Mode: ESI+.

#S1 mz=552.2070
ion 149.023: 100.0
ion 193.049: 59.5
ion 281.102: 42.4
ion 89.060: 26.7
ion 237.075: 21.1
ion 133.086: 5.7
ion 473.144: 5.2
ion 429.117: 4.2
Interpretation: Main product ions: 281.102 C14H17O6+, 193.049 C10H9O4+, 149.023 C8H5O3+. Ion C26H34NO12+, likely [M+NH4]+ of C26H30O12; structure open. Likely class: Carboxylic acids and derivatives. Retention 5.1 min.

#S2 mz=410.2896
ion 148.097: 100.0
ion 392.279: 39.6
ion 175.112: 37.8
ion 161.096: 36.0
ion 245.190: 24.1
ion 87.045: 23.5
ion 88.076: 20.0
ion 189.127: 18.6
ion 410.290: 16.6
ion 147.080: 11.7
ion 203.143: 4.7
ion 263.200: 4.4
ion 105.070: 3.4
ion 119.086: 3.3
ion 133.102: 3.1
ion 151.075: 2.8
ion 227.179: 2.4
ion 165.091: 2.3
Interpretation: Fragment formulas: 392.279 C23H38NO4+, 148.097 C6H14NO3+. Ion C23H40NO5+, likely [M+H]+ of C23H39NO5; structure open. Retention 5.2 min.

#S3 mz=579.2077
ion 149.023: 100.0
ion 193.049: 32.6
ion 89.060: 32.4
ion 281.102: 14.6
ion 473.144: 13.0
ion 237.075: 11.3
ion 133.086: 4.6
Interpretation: Peaks explained: 193.049 C10H9O4+, 149.023 C8H5O3+. Ion C28H35O13+, likely [M+H]+ of C28H34O13; structure open. Retention 5.2 min.
Structure candidates for C28H34O13 [M+H]+, most likely first: O=C(OCCOCCO)c1ccccc1C(=O)OCCOCCOC(=O)c1ccccc1C(=O)OCCOCCO: 0.25 | something else: 0.75

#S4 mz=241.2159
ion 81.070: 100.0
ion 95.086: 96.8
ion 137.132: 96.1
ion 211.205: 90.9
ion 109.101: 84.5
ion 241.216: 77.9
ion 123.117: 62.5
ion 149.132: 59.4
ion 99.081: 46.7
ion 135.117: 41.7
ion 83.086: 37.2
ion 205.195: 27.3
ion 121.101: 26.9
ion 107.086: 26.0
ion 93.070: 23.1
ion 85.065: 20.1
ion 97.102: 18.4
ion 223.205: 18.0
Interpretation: Main product ions: 211.205 C14H27O+, 137.132 C10H17+, 123.117 C9H15+, 109.101 C8H13+, 95.086 C7H11+, 81.070 C6H9+. Ion C15H29O2+, likely [M+H]+ of C15H28O2; structure open. Retention 5.2 min.

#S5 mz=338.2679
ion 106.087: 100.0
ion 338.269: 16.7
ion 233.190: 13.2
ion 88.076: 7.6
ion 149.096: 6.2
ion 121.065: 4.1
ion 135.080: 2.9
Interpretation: Ion C20H36NO3+, likely [M+H]+ of C20H35NO3; structure open. Retention 5.2 min.
Structure candidates for C20H35NO3 [M+H]+, most likely first: 2-[[bis(2-hydroxyethyl)amino]methyl]-4-nonylphenol, CCCCCCCCCc1ccc(O)c(CN(CCO)CCO)c1: 0.21 | something else: 0.79

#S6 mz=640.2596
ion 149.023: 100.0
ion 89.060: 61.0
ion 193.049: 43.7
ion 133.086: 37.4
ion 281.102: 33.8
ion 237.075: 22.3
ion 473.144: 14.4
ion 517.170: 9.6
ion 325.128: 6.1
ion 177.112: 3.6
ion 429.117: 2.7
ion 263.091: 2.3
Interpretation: Ion C30H42NO14+, likely [M+NH4]+ of C30H38O14; structure open. Retention 5.3 min.

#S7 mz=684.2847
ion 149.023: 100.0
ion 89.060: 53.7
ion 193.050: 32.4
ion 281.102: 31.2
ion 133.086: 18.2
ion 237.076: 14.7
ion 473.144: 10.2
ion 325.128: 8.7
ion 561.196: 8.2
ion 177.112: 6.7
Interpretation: Ion C32H46NO15+, likely [M+NH4]+ of C32H42O15; structure open. Retention 5.4 min.
Structure candidates for C32H42O15 [M+NH4]+, most likely first: O=C(OCCOCCO)c1ccccc1C(=O)OCCOCCOC(=O)c1ccccc1C(=O)OCCOCCOCCOCCO (in silico): 0.16 | something else: 0.84

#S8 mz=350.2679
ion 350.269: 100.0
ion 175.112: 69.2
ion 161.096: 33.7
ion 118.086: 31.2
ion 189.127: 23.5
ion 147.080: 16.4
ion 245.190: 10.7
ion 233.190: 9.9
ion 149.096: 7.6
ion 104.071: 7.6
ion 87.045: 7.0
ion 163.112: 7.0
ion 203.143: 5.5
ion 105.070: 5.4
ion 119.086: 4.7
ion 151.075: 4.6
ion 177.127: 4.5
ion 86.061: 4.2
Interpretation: Tentative composition C21H36NO3+. Retention 5.5 min.

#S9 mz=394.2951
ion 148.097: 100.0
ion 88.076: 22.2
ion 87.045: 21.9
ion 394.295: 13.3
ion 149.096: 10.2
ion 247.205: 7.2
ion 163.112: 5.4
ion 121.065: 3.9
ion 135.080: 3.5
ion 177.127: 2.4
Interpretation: Main product ions: 247.205 C17H27O+, 163.112 C11H15O+, 149.096 C10H13O+, 148.097 C6H14NO3+, 88.076 C4H10NO+, 87.045 C4H7O2+. Tentative composition C23H40NO4+. Retention 5.7 min.

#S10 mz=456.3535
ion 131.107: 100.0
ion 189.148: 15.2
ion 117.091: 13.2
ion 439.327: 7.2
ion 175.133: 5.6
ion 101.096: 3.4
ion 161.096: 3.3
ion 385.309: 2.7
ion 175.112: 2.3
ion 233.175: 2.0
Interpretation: Ion C22H50NO8+, likely [M+NH4]+ of C22H46O8; structure open. Likely class: Organooxygen compounds. Retention 5.9 min.

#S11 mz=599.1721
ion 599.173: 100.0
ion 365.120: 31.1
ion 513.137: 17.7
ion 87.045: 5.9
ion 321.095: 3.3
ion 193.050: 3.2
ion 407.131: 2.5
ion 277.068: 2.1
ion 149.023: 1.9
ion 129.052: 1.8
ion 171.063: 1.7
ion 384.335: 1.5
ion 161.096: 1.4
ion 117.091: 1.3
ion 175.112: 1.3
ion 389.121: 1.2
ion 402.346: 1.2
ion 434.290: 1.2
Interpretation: Ion C28H32NaO13+, likely [M+Na]+ of C28H32O13; structure open. Retention 5.9 min.
Structure candidates for C28H32O13 [M+Na]+, most likely first: CC(=O)OCCOC(=O)c1ccccc1C(=O)OCCOCCOC(=O)c1ccccc1C(=O)OCCOCCO (in silico): 0.14 | something else: 0.86

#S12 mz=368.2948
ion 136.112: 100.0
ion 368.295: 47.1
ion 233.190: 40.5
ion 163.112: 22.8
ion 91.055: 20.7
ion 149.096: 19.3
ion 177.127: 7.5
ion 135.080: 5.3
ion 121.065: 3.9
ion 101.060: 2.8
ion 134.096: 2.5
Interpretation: Ion C25H38NO+, likely [M+H]+ of C25H37NO; structure open. Retention 6.0 min.

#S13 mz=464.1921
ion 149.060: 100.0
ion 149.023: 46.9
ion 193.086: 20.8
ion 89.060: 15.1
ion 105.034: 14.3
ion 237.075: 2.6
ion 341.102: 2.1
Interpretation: Ion C23H30NO9+, likely [M+NH4]+ of C23H26O9; structure open. Likely class: Benzene and substituted derivatives. Retention 6.0 min.
Structure candidates for C23H26O9 [M+NH4]+, most likely first: O=C(OCCOCCOC(=O)c1ccccc1C(=O)OCCOCCO)c1ccccc1 (in silico): 0.23 | something else: 0.77

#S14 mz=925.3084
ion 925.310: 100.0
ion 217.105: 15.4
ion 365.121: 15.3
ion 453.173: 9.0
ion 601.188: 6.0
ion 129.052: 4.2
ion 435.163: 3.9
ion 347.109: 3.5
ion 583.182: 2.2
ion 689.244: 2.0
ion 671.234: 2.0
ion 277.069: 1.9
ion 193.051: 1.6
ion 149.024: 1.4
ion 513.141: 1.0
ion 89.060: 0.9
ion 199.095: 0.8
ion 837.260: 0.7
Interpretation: Ion C44H54NaO20+, likely [M+Na]+ of C44H54O20; structure open. Retention 6.0 min.
Structure candidates for C44H54O20 [M+Na]+, most likely first: O=C(OCCOCCO)c1ccccc1C(=O)OCCOCCOC(=O)c1ccccc1C(=O)OCCOCCOC(=O)c1ccccc1C(=O)OCCOCCOCCOCCO (in silico): 0.22 | something else: 0.78

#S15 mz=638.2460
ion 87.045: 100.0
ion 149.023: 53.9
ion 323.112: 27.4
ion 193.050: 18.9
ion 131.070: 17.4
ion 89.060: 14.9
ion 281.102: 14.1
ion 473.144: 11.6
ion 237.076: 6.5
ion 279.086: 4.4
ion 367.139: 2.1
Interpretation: Ion C30H40NO14+, likely [M+NH4]+ of C30H36O14; structure open. Retention 6.0 min.
Structure candidates for C30H36O14 [M+NH4]+, most likely first: CC(=O)OCCOCCOC(=O)c1ccccc1C(=O)OCCOCCOC(=O)c1ccccc1C(=O)OCCOCCO (in silico): 0.15 | something else: 0.85

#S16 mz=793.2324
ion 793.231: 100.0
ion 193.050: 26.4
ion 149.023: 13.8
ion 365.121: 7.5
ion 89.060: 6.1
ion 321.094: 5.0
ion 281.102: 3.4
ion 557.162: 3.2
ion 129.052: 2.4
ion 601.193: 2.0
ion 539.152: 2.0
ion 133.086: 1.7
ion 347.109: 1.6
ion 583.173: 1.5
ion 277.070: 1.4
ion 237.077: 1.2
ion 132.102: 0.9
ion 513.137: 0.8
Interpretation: Ion C38H42NaO17+, likely [M+Na]+ of C38H42O17; structure open. Retention 6.0 min.

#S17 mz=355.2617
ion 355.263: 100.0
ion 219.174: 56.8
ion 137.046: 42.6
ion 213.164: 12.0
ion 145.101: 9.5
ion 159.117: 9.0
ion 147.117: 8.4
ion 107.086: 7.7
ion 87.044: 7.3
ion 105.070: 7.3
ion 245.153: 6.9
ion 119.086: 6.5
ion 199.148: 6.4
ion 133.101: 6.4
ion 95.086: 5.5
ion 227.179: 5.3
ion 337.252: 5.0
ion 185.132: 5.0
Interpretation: Ion C24H35O2+, likely [M+H-2H2O]+ of C24H38O4; structure open. Likely class: Steroids and steroid derivatives. Retention 6.0 min.
Structure candidates for C24H38O4 [M+H-2H2O]+, most likely first: Apocholic acid, CC(CCC(=O)O)C1CCC2=C3CCC4CC(O)CCC4(C)C3CC(O)C21C: 0.24 | CC(CCC(=O)O)C1CCC2C3C(O)CC4CCC=CC4(C)C3CC(O)C12C: 0.12 | something else: 0.64

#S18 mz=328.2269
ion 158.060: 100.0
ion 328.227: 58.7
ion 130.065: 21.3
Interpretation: Ion C21H30NO2+, likely [M+H]+ of C21H29NO2; structure open. Retention 6.1 min.

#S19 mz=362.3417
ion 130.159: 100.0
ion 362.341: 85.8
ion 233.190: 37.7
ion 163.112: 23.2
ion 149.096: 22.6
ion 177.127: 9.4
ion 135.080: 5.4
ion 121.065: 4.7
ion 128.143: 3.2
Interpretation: Ion C24H44NO+, likely [M+H]+ of C24H43NO; structure open. Retention 6.2 min.

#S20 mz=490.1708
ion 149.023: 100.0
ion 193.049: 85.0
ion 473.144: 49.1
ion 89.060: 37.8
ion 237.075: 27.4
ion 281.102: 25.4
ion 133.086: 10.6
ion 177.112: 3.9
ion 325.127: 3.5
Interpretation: Ion C24H28NO10+, likely [M+NH4]+ of C24H24O10; structure open. Retention 6.2 min.
Structure candidates for C24H24O10 [M+NH4]+, most likely first: O=C1OCCOCCOC(=O)c2ccccc2C(=O)OCCOCCOC(=O)c2ccccc21: 0.30 | O=C1OCCOCCOC(=O)c2ccc(cc2)C(=O)OCCOCCOC(=O)c2ccc1cc2: 0.24 | something else: 0.46

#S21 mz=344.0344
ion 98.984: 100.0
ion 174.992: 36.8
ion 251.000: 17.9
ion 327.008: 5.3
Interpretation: Ion C9H22Cl3NO4P+, likely [M+NH4]+ of C9H18Cl3O4P; structure open. Retention 6.4 min.
Structure candidates for C9H18Cl3O4P [M+NH4]+, most likely first: Tris(1-chloro-2-propyl)phosphate, CC(CCl)OP(=O)(OC(C)CCl)OC(C)CCl: 0.30 | Tris(3-chloropropyl) phosphate, O=P(OCCCCl)(OCCCCl)OCCCCl: 0.07 | Tris(2-chloropropyl) phosphate, CC(Cl)COP(=O)(OCC(C)Cl)OCC(C)Cl: 0.05 | bis(1-chloropropan-2-yl) 2-chloropropyl phosphate, CC(Cl)COP(=O)(OC(C)CCl)OC(C)CCl: 0.04 | something else: 0.54

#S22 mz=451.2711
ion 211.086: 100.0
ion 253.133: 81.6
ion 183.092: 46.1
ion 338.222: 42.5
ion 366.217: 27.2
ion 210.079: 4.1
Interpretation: Main product ions: 253.133 C16H17N2O+, 211.086 C13H11N2O+. The ion is C26H35N4O3+. Retention 6.6 min.

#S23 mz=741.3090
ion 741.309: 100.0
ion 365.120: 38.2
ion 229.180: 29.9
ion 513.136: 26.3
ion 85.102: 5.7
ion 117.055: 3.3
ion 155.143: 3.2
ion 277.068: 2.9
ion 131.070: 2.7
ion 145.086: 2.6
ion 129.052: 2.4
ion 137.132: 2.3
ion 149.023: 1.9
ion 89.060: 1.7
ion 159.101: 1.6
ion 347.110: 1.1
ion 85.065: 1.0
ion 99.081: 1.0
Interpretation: Ion C37H50NaO14+, likely [M+Na]+ of C37H50O14; structure open. Retention 6.7 min.

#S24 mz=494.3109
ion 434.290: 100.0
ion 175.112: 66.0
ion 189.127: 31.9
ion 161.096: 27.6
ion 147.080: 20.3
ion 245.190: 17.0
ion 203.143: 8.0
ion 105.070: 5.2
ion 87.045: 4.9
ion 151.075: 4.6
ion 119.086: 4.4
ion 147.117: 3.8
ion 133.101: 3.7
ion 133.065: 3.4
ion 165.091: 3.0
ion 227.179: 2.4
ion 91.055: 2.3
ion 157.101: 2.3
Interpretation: Assigned ions: 434.290 C25H40NO5+, 189.127 C13H17O+, 175.112 C12H15O+. The ion is C27H44NO7+. Retention 6.7 min.

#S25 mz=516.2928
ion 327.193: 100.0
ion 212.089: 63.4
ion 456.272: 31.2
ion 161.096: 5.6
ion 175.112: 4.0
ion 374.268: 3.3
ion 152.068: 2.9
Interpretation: The ion is C27H43NNaO7+. This ion alone may not settle the call. Retention 6.7 min.

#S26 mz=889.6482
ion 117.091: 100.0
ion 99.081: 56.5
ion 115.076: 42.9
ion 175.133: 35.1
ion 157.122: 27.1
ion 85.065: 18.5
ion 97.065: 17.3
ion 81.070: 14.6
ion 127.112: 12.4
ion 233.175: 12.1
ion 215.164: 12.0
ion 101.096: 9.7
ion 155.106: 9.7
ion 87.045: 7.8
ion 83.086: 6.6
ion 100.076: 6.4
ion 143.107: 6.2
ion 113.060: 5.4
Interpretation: The ion is C45H93O16+. Retention 6.8 min.

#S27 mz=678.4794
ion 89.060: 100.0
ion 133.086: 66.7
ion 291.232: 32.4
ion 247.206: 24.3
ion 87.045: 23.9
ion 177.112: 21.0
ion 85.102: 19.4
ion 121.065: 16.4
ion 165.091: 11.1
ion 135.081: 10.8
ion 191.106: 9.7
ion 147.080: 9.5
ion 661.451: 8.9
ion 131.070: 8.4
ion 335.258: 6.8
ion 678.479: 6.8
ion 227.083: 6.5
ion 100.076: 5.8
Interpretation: Main product ions: 291.232 C19H31O2+, 247.206 C17H27O+, 177.112 C8H17O4+, 133.086 C6H13O3+, 89.060 C4H9O2+, 87.045 C4H7O2+. The ion is C35H68NO11+. Likely class: Phenol ethers. Retention 6.8 min.

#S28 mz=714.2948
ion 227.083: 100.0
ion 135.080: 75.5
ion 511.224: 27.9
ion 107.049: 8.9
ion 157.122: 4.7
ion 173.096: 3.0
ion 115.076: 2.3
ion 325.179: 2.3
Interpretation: Level 4: C26H53NO19P+. Retention 6.8 min.

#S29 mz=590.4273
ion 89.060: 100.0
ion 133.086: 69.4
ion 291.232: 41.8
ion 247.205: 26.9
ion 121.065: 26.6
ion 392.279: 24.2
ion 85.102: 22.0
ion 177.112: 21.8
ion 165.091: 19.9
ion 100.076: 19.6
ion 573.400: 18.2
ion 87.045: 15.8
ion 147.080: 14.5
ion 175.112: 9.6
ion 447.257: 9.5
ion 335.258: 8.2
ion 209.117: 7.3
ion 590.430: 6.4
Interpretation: Peaks explained: 573.400 C31H57O9+, 291.232 C19H31O2+, 247.205 C17H27O+, 165.091 C10H13O2+, 121.065 C8H9O+, 85.102 C6H13+. The ion is C31H60NO9+. Retention 6.8 min.

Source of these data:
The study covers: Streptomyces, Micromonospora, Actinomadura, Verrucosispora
Acquired on: Q Exactive
Method: Q Exactive, C18, positive mode
Strain: PTE-004
Extract: ethyl acetate
Time: 7 days
Medium: medium A1
Material: bacterial culture crude extract
Data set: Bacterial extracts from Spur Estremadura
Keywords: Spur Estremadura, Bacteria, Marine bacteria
